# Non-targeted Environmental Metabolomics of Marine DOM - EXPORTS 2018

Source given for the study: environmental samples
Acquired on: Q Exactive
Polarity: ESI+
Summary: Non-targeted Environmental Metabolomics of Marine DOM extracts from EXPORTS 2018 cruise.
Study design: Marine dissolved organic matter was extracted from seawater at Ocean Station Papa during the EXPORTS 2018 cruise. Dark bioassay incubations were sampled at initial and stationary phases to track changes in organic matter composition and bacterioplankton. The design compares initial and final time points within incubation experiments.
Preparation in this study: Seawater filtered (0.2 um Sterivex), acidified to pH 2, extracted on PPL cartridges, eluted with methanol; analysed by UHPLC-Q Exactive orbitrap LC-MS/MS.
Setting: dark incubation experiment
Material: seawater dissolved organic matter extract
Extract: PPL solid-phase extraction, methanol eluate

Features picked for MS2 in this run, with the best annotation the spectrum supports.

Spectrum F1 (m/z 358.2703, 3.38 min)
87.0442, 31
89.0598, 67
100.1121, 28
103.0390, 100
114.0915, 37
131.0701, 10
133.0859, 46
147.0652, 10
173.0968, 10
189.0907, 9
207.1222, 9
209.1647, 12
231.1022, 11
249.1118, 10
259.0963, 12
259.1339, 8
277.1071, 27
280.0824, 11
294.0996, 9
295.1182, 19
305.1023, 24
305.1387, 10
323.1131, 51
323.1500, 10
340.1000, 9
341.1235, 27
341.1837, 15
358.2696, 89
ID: C18H36N3O4+; most likely C18H35N3O4 as [M+H]+. No structure assigned.
Annotated peaks: 87.0442: C4H7O2+ | 100.1121: C6H14N+ | 103.0390: C4H7O3+ | 114.0915: C6H12NO+ | 131.0701: C6H11O3+ | 147.0652: C6H11O4+ | 173.0968: C12H13O+ | 189.0907: C12H13O2+ | 209.1647: C12H21N2O+ | 358.2696: C18H36N3O4+ precursor
Ranked candidates for C18H35N3O4 [M+H]+: 6-[6-(6-aminohexanoylamino)hexanoylamino]hexanoic acid, NCCCCCC(=O)NCCCCCC(=O)NCCCCCC(=O)O 0.27 | not listed 0.73

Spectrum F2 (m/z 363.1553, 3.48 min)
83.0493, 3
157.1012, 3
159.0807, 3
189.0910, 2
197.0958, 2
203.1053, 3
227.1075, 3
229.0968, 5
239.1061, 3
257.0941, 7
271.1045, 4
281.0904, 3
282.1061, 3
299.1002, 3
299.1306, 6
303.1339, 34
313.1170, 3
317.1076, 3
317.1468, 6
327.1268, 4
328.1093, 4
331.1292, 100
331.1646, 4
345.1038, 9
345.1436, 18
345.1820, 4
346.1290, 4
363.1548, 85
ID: C18H23N2O6+; most likely C18H22N2O6 as [M+H]+. No structure assigned.
Annotated peaks: 229.0968: C13H13N2O2+ | 303.1339: C16H19N2O4+ (loss of C2H4O2) | 331.1292: C17H19N2O5+ (loss of CH4O) | 345.1436: C18H21N2O5+ (loss of H2O) | 363.1548: C18H23N2O6+ precursor

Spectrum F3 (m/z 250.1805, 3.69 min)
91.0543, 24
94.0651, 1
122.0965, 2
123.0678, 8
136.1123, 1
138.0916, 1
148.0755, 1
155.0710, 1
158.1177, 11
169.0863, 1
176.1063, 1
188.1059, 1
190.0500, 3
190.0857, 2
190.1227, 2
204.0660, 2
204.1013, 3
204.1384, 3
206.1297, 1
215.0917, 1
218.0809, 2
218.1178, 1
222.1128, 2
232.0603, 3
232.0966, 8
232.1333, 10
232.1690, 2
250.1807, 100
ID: Composition C15H24NO2+; not identified further.
Annotated peaks: 91.0543: C7H7+ | 94.0651: C6H8N+ | 122.0965: C8H12N+ | 136.1123: C9H14N+ | 138.0916: C8H12NO+ | 148.0755: C9H10NO+ | 158.1177: C8H16NO2+ (loss of C7H8) | 176.1063: C11H14NO+ (loss of C4H10O) | 190.1227: C12H16NO+ (loss of C3H8O) | 204.1384: C13H18NO+ (loss of C2H6O) | 232.1690: C15H22NO+ (loss of H2O) | 250.1807: C15H24NO2+ precursor
Ranked candidates for C15H23NO2 [M+H]+: 8-(benzylamino)octanoic acid, O=C(O)CCCCCCCNCc1ccccc1 0.27 | 6-(1-phenylpropan-2-ylamino)hexanoic acid, CC(Cc1ccccc1)NCCCCCC(=O)O 0.10 | not listed 0.63

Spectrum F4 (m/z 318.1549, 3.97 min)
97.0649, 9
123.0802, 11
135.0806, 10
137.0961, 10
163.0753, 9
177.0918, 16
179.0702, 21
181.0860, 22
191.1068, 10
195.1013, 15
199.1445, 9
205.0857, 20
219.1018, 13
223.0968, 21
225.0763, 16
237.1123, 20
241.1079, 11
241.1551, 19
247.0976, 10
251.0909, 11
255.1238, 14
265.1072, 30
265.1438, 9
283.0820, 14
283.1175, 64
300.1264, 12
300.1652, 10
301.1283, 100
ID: C14H24NO7+; most likely C14H20O7 as [M+NH4]+. No structure assigned.
Annotated peaks: 97.0649: C6H9O+ | 135.0806: C9H11O+ | 137.0961: C9H13O+ | 163.0753: C10H11O2+ | 177.0918: C11H13O2+ | 181.0860: C10H13O3+ | 191.1068: C12H15O2+ | 195.1013: C11H15O3+ | 205.0857: C12H13O3+ | 219.1018: C13H15O3+ (loss of CH9NO4) | 223.0968: C12H15O4+ (loss of C2H9NO3) | 225.0763: C11H13O5+ (loss of C3H11NO2) | 237.1123: C13H17O4+ (loss of CH7NO3) | 241.1079: C12H17O5+ (loss of C2H7NO2) | 247.0976: C14H15O4+ (loss of H9NO3) | 251.0909: C13H15O5+ (loss of CH9NO2) | 255.1238: C13H19O5+ (loss of CH5NO2) | 265.1072: C14H17O5+ (loss of 2 H2O + NH3) | 283.1175: C14H19O6+ (loss of H2O + NH3) | 301.1283: C14H21O7+ (loss of NH3)

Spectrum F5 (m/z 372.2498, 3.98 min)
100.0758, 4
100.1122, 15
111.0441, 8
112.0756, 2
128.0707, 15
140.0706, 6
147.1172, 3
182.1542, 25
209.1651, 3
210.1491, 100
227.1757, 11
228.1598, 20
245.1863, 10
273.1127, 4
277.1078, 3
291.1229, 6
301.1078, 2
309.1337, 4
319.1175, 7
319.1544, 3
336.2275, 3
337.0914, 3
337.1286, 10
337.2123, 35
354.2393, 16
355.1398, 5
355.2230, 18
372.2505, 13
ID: C18H34N3O5+; most likely C18H33N3O5 as [M+H]+. No structure assigned.
Annotated peaks: 100.0758: C5H10NO+ | 100.1122: C6H14N+ | 111.0441: C6H7O2+ | 128.0707: C6H10NO2+ | 140.0706: C7H10NO2+ | 182.1542: C11H20NO+ | 210.1491: C12H20NO2+ | 227.1757: C12H23N2O2+ | 228.1598: C12H22NO3+ | 245.1863: C12H25N2O3+ | 337.2123: C18H29N2O4+ (loss of H2O + NH3) | 354.2393: C18H32N3O4+ (loss of H2O) | 355.2230: C18H31N2O5+ (loss of NH3) | 372.2505: C18H34N3O5+ precursor

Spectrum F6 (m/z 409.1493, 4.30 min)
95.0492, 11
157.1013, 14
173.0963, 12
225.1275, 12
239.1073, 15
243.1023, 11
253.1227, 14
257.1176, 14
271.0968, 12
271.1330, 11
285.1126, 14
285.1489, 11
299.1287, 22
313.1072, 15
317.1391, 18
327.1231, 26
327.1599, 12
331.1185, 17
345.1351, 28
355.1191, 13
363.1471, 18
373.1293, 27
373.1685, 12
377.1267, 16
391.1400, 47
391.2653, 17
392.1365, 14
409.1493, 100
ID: Composition C20H25O9+; not identified further.
Annotated peaks: 95.0492: C6H7O+ | 157.1013: C12H13+ | 173.0963: C12H13O+ | 225.1275: C16H17O+ | 239.1073: C16H15O2+ | 243.1023: C15H15O3+ | 253.1227: C17H17O2+ | 257.1176: C16H17O3+ | 271.0968: C16H15O4+ | 271.1330: C17H19O3+ | 285.1126: C17H17O4+ | 285.1489: C18H21O3+ | 299.1287: C18H19O4+ | 313.1072: C18H17O5+ (loss of C2H8O4) | 317.1391: C18H21O5+ (loss of C2H4O4) | 327.1231: C19H19O5+ (loss of CH6O4) | 331.1185: C18H19O6+ (loss of C2H6O3) | 355.1191: C20H19O6+ (loss of 3 H2O) | 373.1293: C20H21O7+ (loss of 2 H2O) | 391.1400: C20H23O8+ (loss of H2O) | 409.1493: C20H25O9+ precursor

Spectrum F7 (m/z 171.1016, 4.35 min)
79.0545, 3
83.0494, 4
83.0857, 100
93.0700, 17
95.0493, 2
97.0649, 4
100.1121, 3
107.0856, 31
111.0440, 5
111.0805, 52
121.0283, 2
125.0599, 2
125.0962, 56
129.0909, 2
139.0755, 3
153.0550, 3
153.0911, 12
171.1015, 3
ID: C9H15O3+; most likely C9H14O3 as [M+H]+. No structure assigned. Class: Lactones.
Annotated peaks: 83.0857: C6H11+ (loss of C3H4O3) | 93.0700: C7H9+ (loss of C2H6O3) | 107.0856: C8H11+ (loss of CH2O2 + H2O) | 111.0440: C6H7O2+ (loss of C3H8O) | 111.0805: C7H11O+ (loss of C2H4O2) | 125.0962: C8H13O+ (loss of CH2O2) | 153.0911: C9H13O2+ (loss of H2O) | 171.1015: C9H15O3+ precursor

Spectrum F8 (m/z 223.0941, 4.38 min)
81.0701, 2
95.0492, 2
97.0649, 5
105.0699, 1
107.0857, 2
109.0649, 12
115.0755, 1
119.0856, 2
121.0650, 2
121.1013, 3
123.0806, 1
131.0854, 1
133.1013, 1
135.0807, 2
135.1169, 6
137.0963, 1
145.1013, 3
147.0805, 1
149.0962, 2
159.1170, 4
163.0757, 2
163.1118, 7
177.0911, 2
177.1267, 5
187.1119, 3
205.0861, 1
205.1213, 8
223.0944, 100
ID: C10H16NaO4+; most likely C10H16O4 as [M+Na]+. No structure assigned.
Annotated peaks: 81.0701: C6H9+ | 95.0492: C6H7O+ | 97.0649: C6H9O+ | 105.0699: C8H9+ | 107.0857: C8H11+ | 109.0649: C7H9O+ | 115.0755: C6H11O2+ | 119.0856: C9H11+ | 121.0650: C8H9O+ | 121.1013: C9H13+ | 131.0854: C10H11+ (loss of H5NaO4) | 135.0807: C9H11O+ (loss of CH5NaO3) | 137.0963: C9H13O+ (loss of CH3NaO3) | 147.0805: C10H11O+ (loss of H5NaO3) | 149.0962: C10H13O+ (loss of H3NaO3) | 163.0757: C10H11O2+ (loss of H5NaO2) | 223.0944: C10H16NaO4+ precursor

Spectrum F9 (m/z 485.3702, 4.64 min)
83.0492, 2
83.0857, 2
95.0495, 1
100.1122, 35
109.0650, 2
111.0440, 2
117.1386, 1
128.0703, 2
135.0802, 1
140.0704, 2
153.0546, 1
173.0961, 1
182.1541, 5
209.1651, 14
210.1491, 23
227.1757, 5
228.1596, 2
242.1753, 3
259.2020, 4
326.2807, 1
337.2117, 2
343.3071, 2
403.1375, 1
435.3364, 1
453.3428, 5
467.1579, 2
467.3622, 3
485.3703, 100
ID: C25H49N4O5+; most likely C25H48N4O5 as [M+H]+. No structure assigned.
Annotated peaks: 83.0492: C5H7O+ | 83.0857: C6H11+ | 100.1122: C6H14N+ | 109.0650: C7H9O+ | 111.0440: C6H7O2+ | 128.0703: C6H10NO2+ | 140.0704: C7H10NO2+ | 173.0961: C12H13O+ | 182.1541: C11H20NO+ | 209.1651: C12H21N2O+ | 210.1491: C12H20NO2+ | 227.1757: C12H23N2O2+ | 228.1596: C12H22NO3+ | 242.1753: C13H24NO3+ | 259.2020: C13H27N2O3+ | 326.2807: C18H36N3O2+ | 343.3071: C18H39N4O2+ | 453.3428: C24H45N4O4+ (loss of CH4O) | 485.3703: C25H49N4O5+ precursor

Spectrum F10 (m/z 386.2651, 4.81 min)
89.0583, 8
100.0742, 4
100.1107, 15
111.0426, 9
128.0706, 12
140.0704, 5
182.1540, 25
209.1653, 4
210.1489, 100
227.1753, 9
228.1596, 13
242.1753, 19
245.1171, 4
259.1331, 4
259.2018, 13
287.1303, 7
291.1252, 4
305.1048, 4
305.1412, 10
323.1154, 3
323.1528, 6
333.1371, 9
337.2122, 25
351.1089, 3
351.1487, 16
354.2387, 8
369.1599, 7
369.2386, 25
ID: C19H36N3O5+; most likely C19H35N3O5 as [M+H]+. No structure assigned.
Annotated peaks: 128.0706: C6H10NO2+ | 140.0704: C7H10NO2+ | 182.1540: C11H20NO+ | 209.1653: C12H21N2O+ | 210.1489: C12H20NO2+ | 227.1753: C12H23N2O2+ | 228.1596: C12H22NO3+ | 242.1753: C13H24NO3+ | 259.2018: C13H27N2O3+ | 337.2122: C18H29N2O4+ (loss of CH7NO) | 354.2387: C18H32N3O4+ (loss of CH4O) | 369.2386: C19H33N2O5+ (loss of NH3)

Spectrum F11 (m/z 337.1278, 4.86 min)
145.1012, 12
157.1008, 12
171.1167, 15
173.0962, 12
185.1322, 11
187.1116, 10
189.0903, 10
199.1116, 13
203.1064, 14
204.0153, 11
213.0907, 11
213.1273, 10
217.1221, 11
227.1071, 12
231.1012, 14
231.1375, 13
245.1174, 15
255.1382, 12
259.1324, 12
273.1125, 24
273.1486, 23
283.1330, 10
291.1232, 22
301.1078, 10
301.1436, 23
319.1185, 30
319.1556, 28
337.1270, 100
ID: Composition C17H21O7+; not identified further.
Annotated peaks: 145.1012: C11H13+ | 157.1008: C12H13+ | 171.1167: C13H15+ | 173.0962: C12H13O+ | 185.1322: C14H17+ | 187.1116: C13H15O+ | 189.0903: C12H13O2+ | 199.1116: C14H15O+ | 203.1064: C13H15O2+ | 213.0907: C14H13O2+ | 213.1273: C15H17O+ | 217.1221: C14H17O2+ | 227.1071: C15H15O2+ | 231.1012: C14H15O3+ | 231.1375: C15H19O2+ | 245.1174: C15H17O3+ (loss of C2H4O4) | 259.1324: C16H19O3+ (loss of CH2O4) | 273.1125: C16H17O4+ (loss of CH2O2 + H2O) | 291.1232: C16H19O5+ (loss of CH2O2) | 301.1078: C17H17O5+ (loss of 2 H2O) | 319.1185: C17H19O6+ (loss of H2O) | 337.1270: C17H21O7+ precursor

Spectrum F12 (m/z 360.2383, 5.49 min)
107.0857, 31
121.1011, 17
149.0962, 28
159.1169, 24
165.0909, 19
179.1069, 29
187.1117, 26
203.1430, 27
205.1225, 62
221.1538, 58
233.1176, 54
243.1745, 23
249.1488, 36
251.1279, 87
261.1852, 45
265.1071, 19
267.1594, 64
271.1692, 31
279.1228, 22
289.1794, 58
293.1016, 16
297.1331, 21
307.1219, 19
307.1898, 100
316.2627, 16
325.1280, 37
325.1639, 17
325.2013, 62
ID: C18H34NO6+; most likely C18H30O6 as [M+NH4]+. No structure assigned.
Annotated peaks: 107.0857: C8H11+ | 121.1011: C9H13+ | 149.0962: C10H13O+ | 159.1169: C12H15+ | 165.0909: C10H13O2+ | 179.1069: C11H15O2+ | 187.1117: C13H15O+ | 243.1745: C17H23O+ | 249.1488: C15H21O3+ | 261.1852: C17H25O2+ (loss of CH9NO4) | 267.1594: C15H23O4+ (loss of C3H11NO2) | 271.1692: C18H23O2+ (loss of H11NO4) | 289.1794: C18H25O3+ (loss of H9NO3) | 307.1898: C18H27O4+ (loss of 2 H2O + NH3) | 325.2013: C18H29O5+ (loss of H2O + NH3)

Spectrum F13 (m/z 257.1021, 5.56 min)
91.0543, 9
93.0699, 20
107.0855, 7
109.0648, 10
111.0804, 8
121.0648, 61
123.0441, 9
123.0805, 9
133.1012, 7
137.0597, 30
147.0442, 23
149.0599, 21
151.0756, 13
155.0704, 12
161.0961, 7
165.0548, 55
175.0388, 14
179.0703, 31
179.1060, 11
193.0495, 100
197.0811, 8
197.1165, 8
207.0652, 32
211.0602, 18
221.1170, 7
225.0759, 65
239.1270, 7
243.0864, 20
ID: C12H17O6+; most likely C12H16O6 as [M+H]+. No structure assigned.
Annotated peaks: 91.0543: C7H7+ | 93.0699: C7H9+ | 107.0855: C8H11+ | 109.0648: C7H9O+ | 111.0804: C7H11O+ | 121.0648: C8H9O+ | 123.0441: C7H7O2+ | 133.1012: C10H13+ | 137.0597: C8H9O2+ | 147.0442: C9H7O2+ | 149.0599: C9H9O2+ | 151.0756: C9H11O2+ | 155.0704: C8H11O3+ | 161.0961: C11H13O+ (loss of CH4O5) | 165.0548: C9H9O3+ (loss of C3H8O3) | 175.0388: C10H7O3+ (loss of C2H10O3) | 179.0703: C10H11O3+ (loss of C2H6O3) | 179.1060: C11H15O2+ (loss of CH2O4) | 193.0495: C10H9O4+ (loss of C2H8O2) | 197.0811: C10H13O4+ (loss of C2H4O2) | 207.0652: C11H11O4+ (loss of CH6O2) | 211.0602: C10H11O5+ (loss of C2H6O) | 225.0759: C11H13O5+ (loss of CH4O) | 243.0864: C11H15O6+ (loss of CH2)

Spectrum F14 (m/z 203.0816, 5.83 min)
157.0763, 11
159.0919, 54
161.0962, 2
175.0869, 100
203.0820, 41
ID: C11H11N2O2+; most likely C11H10N2O2 as [M+H]+. No structure assigned.
Annotated peaks: 157.0763: C10H9N2+ (loss of CH2O2) | 159.0919: C10H11N2+ (loss of CO2) | 175.0869: C10H11N2O+ (loss of CO) | 203.0820: C11H11N2O2+ precursor
Ranked candidates for C11H10N2O2 [M+H]+: 6,7-dimethylquinoxaline-2-carboxylic acid, Cc1cc2ncc(C(=O)O)nc2cc1C 0.29 | not listed 0.71

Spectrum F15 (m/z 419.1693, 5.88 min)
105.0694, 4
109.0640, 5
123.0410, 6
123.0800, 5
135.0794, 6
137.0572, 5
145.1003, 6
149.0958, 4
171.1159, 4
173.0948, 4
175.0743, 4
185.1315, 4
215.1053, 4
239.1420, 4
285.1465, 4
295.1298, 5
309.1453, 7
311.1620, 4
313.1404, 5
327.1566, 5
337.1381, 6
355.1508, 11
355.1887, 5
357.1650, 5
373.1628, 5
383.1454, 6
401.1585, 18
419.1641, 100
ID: Unassigned.

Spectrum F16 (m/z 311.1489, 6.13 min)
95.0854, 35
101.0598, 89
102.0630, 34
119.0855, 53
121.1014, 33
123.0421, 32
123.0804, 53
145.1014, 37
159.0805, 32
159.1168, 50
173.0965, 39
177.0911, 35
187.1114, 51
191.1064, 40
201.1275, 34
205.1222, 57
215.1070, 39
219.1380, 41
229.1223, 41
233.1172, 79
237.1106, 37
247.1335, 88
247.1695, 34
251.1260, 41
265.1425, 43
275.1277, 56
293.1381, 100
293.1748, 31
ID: C16H23O6+; most likely C16H22O6 as [M+H]+. No structure assigned.
Annotated peaks: 95.0854: C7H11+ | 101.0598: C5H9O2+ | 119.0855: C9H11+ | 121.1014: C9H13+ | 145.1014: C11H13+ | 159.0805: C11H11O+ | 159.1168: C12H15+ | 173.0965: C12H13O+ | 177.0911: C11H13O2+ | 187.1114: C13H15O+ | 191.1064: C12H15O2+ | 201.1275: C14H17O+ | 205.1222: C13H17O2+ | 215.1070: C14H15O2+ (loss of C2H8O4) | 219.1380: C14H19O2+ (loss of C2H4O4) | 229.1223: C15H17O2+ (loss of CH6O4) | 233.1172: C14H17O3+ (loss of C2H6O3) | 247.1335: C15H19O3+ (loss of CH2O2 + H2O) | 265.1425: C15H21O4+ (loss of CH2O2) | 275.1277: C16H19O4+ (loss of 2 H2O) | 293.1381: C16H21O5+ (loss of H2O)

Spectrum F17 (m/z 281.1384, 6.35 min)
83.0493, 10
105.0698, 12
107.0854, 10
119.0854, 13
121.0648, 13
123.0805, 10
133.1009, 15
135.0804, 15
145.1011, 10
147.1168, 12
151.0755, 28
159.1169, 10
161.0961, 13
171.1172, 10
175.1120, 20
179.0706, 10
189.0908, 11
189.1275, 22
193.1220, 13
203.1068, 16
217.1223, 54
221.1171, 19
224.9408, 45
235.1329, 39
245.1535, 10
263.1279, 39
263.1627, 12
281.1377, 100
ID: Composition C15H21O5+; not identified further.
Annotated peaks: 83.0493: C5H7O+ | 105.0698: C8H9+ | 107.0854: C8H11+ | 119.0854: C9H11+ | 121.0648: C8H9O+ | 133.1009: C10H13+ | 135.0804: C9H11O+ | 145.1011: C11H13+ | 147.1168: C11H15+ | 151.0755: C9H11O2+ | 159.1169: C12H15+ | 161.0961: C11H13O+ | 171.1172: C13H15+ | 175.1120: C12H15O+ | 179.0706: C10H11O3+ | 189.0908: C12H13O2+ (loss of C3H8O3) | 189.1275: C13H17O+ (loss of C2H4O4) | 193.1220: C12H17O2+ (loss of C3H4O3) | 203.1068: C13H15O2+ (loss of C2H6O3) | 217.1223: C14H17O2+ (loss of CH2O2 + H2O) | 221.1171: C13H17O3+ (loss of C2H4O2) | 235.1329: C14H19O3+ (loss of CH2O2) | 263.1279: C15H19O4+ (loss of H2O) | 281.1377: C15H21O5+ precursor

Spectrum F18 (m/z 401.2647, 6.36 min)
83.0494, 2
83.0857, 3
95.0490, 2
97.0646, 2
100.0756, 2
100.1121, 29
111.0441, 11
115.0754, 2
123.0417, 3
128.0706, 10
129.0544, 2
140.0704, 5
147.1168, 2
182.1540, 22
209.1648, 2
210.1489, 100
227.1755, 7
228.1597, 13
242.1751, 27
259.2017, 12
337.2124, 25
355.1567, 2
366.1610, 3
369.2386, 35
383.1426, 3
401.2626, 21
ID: C20H37N2O6+; most likely C20H36N2O6 as [M+H]+. No structure assigned.
Annotated peaks: 100.1121: C6H14N+ | 111.0441: C6H7O2+ | 128.0706: C6H10NO2+ | 140.0704: C7H10NO2+ | 182.1540: C11H20NO+ | 210.1489: C12H20NO2+ | 227.1755: C12H23N2O2+ | 228.1597: C12H22NO3+ | 242.1751: C13H24NO3+ | 259.2017: C13H27N2O3+ | 337.2124: C18H29N2O4+ (loss of C2H8O2) | 369.2386: C19H33N2O5+ (loss of CH4O) | 401.2626: C20H37N2O6+ precursor
Ranked candidates for C20H36N2O6 [M+H]+: COC(=O)CCCCC(=O)NCCCCCCNC(=O)CCCCC(=O)OC 0.24 | O=C(O)CCCCCC(=O)NCCCCCCNC(=O)CCCCCC(=O)O 0.03 | not listed 0.73

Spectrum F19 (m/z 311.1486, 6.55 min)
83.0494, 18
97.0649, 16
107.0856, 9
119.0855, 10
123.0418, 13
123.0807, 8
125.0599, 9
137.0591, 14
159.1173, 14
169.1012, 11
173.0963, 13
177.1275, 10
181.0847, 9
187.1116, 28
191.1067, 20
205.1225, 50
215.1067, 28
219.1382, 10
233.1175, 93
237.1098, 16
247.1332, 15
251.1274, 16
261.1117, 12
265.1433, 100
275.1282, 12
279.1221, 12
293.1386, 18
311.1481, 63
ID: C16H23O6+; most likely C16H22O6 as [M+H]+. No structure assigned.
Annotated peaks: 83.0494: C5H7O+ | 97.0649: C6H9O+ | 107.0856: C8H11+ | 119.0855: C9H11+ | 125.0599: C7H9O2+ | 137.0591: C8H9O2+ | 159.1173: C12H15+ | 169.1012: C13H13+ | 173.0963: C12H13O+ | 177.1275: C12H17O+ | 187.1116: C13H15O+ | 191.1067: C12H15O2+ | 205.1225: C13H17O2+ | 215.1067: C14H15O2+ (loss of C2H8O4) | 219.1382: C14H19O2+ (loss of C2H4O4) | 233.1175: C14H17O3+ (loss of C2H6O3) | 247.1332: C15H19O3+ (loss of CH2O2 + H2O) | 251.1274: C14H19O4+ (loss of C2H4O2) | 261.1117: C15H17O4+ (loss of CH6O2) | 265.1433: C15H21O4+ (loss of CH2O2) | 275.1282: C16H19O4+ (loss of 2 H2O) | 279.1221: C15H19O5+ (loss of CH4O) | 293.1386: C16H21O5+ (loss of H2O) | 311.1481: C16H23O6+ precursor

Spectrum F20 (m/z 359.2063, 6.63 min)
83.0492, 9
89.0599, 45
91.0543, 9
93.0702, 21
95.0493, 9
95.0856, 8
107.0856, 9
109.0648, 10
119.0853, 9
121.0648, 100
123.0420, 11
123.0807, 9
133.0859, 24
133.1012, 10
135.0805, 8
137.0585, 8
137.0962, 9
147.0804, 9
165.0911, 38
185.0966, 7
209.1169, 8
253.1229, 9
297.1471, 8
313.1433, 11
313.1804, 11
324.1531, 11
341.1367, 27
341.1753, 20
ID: C18H31O7+; most likely C18H30O7 as [M+H]+. No structure assigned.
Annotated peaks: 83.0492: C5H7O+ | 89.0599: C4H9O2+ | 91.0543: C7H7+ | 93.0702: C7H9+ | 95.0493: C6H7O+ | 95.0856: C7H11+ | 107.0856: C8H11+ | 109.0648: C7H9O+ | 119.0853: C9H11+ | 121.0648: C8H9O+ | 133.0859: C6H13O3+ | 133.1012: C10H13+ | 135.0805: C9H11O+ | 137.0962: C9H13O+ | 147.0804: C10H11O+ | 165.0911: C10H13O2+ | 185.0966: C13H13O+ | 209.1169: C12H17O3+
Ranked candidates for C18H30O7 [M+H]+: OCCOCCOCCOCCOCCOCCOc1ccccc1 0.44 | not listed 0.56

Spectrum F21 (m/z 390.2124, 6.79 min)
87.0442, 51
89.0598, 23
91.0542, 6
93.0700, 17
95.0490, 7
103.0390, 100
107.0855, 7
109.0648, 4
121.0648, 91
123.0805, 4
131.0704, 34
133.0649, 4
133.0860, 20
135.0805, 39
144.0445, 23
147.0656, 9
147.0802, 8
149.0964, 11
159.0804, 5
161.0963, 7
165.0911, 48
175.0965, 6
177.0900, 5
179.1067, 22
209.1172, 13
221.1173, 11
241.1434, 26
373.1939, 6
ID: Composition C18H32NO8+; not identified further.
Annotated peaks: 87.0442: C4H7O2+ | 89.0598: C4H9O2+ | 91.0542: C7H7+ | 93.0700: C7H9+ | 95.0490: C6H7O+ | 103.0390: C4H7O3+ | 107.0855: C8H11+ | 109.0648: C7H9O+ | 121.0648: C8H9O+ | 131.0704: C6H11O3+ | 133.0649: C9H9O+ | 133.0860: C6H13O3+ | 135.0805: C9H11O+ | 147.0656: C6H11O4+ | 147.0802: C10H11O+ | 149.0964: C10H13O+ | 159.0804: C11H11O+ | 161.0963: C11H13O+ | 165.0911: C10H13O2+ | 175.0965: C8H15O4+ | 179.1067: C11H15O2+ | 209.1172: C12H17O3+ | 241.1434: C13H21O4+

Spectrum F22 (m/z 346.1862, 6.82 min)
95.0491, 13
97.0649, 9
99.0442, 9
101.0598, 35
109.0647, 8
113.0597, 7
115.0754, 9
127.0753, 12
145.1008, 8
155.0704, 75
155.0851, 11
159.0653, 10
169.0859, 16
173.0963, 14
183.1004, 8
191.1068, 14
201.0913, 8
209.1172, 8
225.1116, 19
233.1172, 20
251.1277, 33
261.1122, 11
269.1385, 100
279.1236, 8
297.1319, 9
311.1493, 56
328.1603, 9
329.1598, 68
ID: C16H28NO7+; most likely C16H24O7 as [M+NH4]+. No structure assigned.
Annotated peaks: 95.0491: C6H7O+ | 97.0649: C6H9O+ | 99.0442: C5H7O2+ | 101.0598: C5H9O2+ | 109.0647: C7H9O+ | 113.0597: C6H9O2+ | 115.0754: C6H11O2+ | 127.0753: C7H11O2+ | 145.1008: C11H13+ | 155.0704: C8H11O3+ | 155.0851: C12H11+ | 159.0653: C7H11O4+ | 169.0859: C9H13O3+ | 173.0963: C12H13O+ | 201.0913: C13H13O2+ | 209.1172: C12H17O3+ | 225.1116: C12H17O4+ | 233.1172: C14H17O3+ | 251.1277: C14H19O4+ (loss of C2H9NO3) | 261.1122: C15H17O4+ (loss of CH11NO3) | 269.1385: C14H21O5+ (loss of C2H7NO2) | 279.1236: C15H19O5+ (loss of CH9NO2) | 311.1493: C16H23O6+ (loss of H2O + NH3) | 329.1598: C16H25O7+ (loss of NH3)
